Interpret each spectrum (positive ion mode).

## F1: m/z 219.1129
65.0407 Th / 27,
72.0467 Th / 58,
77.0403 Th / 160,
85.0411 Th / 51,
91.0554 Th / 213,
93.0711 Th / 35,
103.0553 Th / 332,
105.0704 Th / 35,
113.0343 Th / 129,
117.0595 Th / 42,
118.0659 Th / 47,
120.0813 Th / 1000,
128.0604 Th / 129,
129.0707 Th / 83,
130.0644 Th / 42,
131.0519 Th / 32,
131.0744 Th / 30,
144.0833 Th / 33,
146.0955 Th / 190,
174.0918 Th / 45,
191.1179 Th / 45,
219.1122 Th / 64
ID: Ion C12H15N2O2+, likely [M+H]+ of C12H14N2O2; structure open. Class: Carboxylic acids and derivatives. Confidence 0.96. RT 6.7 min.
Chance of each structure for C12H14N2O2 [M+H]+: Cyclo(L-Phe-Ala), CC1NC(=O)C(Cc2ccccc2)NC1=O: 42%; none of these: 58%
Peak assignments: 219.1122 precursor; 191.1179 C11H15N2O+ (loss of CO); 174.0918 C11H12NO+ (loss of CH3NO); 146.0955 C10H12N+ (loss of C2H3NO2); 129.0707 C10H9+ (loss of C2H6N2O2); 120.0813 C8H10N+ (loss of C4H5NO2); 118.0659 C8H8N+; 113.0343 C4H5N2O2+; 103.0553 C8H7+; 91.0554 C7H7+

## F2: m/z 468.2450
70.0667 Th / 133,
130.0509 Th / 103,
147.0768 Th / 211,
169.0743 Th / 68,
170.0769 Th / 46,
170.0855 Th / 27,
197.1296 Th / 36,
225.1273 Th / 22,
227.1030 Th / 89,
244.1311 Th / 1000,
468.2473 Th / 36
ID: The ion is C21H34N5O7+. Class: Polypeptides. Confidence 1.00. RT 6.7 min.
Peak assignments: 468.2473 precursor; 227.1030 C10H15N2O4+; 170.0769 C3H12N3O5+; 147.0768 C5H11N2O3+; 130.0509 C5H8NO3+

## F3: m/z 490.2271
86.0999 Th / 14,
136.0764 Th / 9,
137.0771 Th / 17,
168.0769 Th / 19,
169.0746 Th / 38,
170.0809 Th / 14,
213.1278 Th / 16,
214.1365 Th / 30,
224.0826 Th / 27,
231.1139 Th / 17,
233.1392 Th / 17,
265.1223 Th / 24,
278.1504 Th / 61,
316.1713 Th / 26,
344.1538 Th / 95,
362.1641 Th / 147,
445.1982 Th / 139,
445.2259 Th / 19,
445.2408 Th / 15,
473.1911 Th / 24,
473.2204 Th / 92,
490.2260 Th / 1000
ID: Ion C21H33N5NaO7+, likely [M+Na]+ of C21H33N5O7; structure open. Class: Polypeptides. Another ion of the same compound would help confirm this. Confidence 0.93. RT 6.7 min.
Peak assignments: 490.2260 precursor; 344.1538 C11H23N5NaO6+; 265.1223 C18H17O2+; 224.0826 C13H10N3O+; 213.1278 C15H17O+; 169.0746 C9H10N2Na+; 168.0769 C7H10N3O2+; 136.0764 C8H10NO+

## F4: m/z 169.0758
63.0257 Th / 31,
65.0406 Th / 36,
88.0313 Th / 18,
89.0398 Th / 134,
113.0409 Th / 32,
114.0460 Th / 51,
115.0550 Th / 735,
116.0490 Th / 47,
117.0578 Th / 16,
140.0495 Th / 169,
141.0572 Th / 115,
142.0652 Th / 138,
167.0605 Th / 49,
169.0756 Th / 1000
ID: The ion is C11H9N2+. Class: Indoles and derivatives. Confidence 1.00. RT 6.7 min.
Peak assignments: 169.0756 precursor; 142.0652 C10H8N+ (loss of HCN); 140.0495 C10H6N+ (loss of CH3N); 116.0490 C8H6N+ (loss of C3H3N); 115.0550 C9H7+ (loss of C2H2N2); 89.0398 C7H5+ (loss of C4H4N2)

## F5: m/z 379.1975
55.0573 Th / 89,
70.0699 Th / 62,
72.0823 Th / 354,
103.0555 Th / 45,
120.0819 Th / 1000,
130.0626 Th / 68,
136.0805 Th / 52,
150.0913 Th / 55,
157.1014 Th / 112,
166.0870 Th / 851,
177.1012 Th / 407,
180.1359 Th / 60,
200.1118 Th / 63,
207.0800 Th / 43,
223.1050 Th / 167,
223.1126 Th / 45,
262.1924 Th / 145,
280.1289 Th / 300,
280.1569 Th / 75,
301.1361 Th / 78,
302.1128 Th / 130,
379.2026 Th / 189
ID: Ion C18H27N4O5+, likely [M+H]+ of C18H26N4O5; structure open. Class: Polypeptides. Confidence 0.95. RT 6.7 min.
Chance of each structure for C18H26N4O5 [M+H]+: CC(C)C(N)C(=O)NCC(=O)NCC(=O)NC(Cc1ccccc1)C(=O)O (in silico): 19%; none of these: 81%
Peak assignments: 302.1128 C15H16N3O4+ (loss of C3H11NO); 280.1289 C13H18N3O4+ (loss of C5H9NO); 262.1924 C15H24N3O+; 223.1126 C16H15O+; 223.1050 C6H15N4O5+; 207.0800 C15H11O+; 177.1012 C10H13N2O+; 166.0870 C9H12NO2+; 157.1014 C12H13+; 150.0913 C9H12NO+; 120.0819 C8H10N+; 103.0555 C8H7+

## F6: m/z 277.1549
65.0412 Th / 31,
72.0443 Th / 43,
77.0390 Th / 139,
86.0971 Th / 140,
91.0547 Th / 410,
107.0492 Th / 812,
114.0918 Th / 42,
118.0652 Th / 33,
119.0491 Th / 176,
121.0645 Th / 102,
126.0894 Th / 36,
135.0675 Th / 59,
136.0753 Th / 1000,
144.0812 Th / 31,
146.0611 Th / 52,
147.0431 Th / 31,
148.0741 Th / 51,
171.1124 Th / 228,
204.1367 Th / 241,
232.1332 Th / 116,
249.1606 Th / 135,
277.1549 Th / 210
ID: [M+H]+, C15H20N2O3, CC(C)CC1NC(=O)C(Cc2ccc(O)cc2)NC1=O, Cyclo(Tyr-Leu) [level 2] A positional isomer or stereoisomer could give the same spectrum. Class: Organic acids and derivatives / Carboxylic acids and derivatives. RT 6.7 min.
Peak assignments: 277.1549 precursor; 249.1606 C14H21N2O2+ (loss of CO); 232.1332 C14H18NO2+ (loss of CH3NO); 171.1124 C8H15N2O2+; 147.0431 C9H7O2+; 136.0753 C8H10NO+; 121.0645 C8H9O+; 119.0491 C8H7O+; 118.0652 C8H8N+; 114.0918 C6H12NO+; 107.0492 C7H7O+; 91.0547 C7H7+; 86.0971 C5H12N+; 72.0443 C3H6NO+

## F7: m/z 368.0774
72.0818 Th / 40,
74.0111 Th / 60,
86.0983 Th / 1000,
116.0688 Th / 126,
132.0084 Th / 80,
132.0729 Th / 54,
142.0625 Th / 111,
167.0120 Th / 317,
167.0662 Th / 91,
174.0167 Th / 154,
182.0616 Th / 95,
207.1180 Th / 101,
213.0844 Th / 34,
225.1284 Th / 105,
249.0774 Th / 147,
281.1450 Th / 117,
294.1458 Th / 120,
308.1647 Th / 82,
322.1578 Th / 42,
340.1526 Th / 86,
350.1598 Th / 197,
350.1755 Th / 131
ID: Unknown. RT 6.6 min.

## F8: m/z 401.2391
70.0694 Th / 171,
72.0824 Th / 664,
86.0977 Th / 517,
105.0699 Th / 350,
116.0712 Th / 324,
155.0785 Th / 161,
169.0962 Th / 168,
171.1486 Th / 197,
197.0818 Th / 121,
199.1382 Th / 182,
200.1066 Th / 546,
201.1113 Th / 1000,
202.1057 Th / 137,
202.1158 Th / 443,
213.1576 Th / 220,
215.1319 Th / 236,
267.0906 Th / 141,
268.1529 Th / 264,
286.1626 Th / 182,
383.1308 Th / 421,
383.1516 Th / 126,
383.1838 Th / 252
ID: The ion is C18H33N4O6+. Another ion of the same compound would help confirm this. Confidence 0.94. RT 6.7 min.
Peak assignments: 201.1113 C10H17O4+; 200.1066 C13H14NO+; 171.1486 C9H19N2O+; 169.0962 C8H13N2O2+; 116.0712 C5H10NO2+; 105.0699 C8H9+; 86.0977 C5H12N+

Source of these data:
Source given for the study: vinegar
Instrument: Agilent 5977B,  TripleTOF5600
Sample metadata: material: commercial vinegar
Title: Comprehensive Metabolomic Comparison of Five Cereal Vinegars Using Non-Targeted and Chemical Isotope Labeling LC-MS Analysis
Keywords: GC-MS, LC-MS
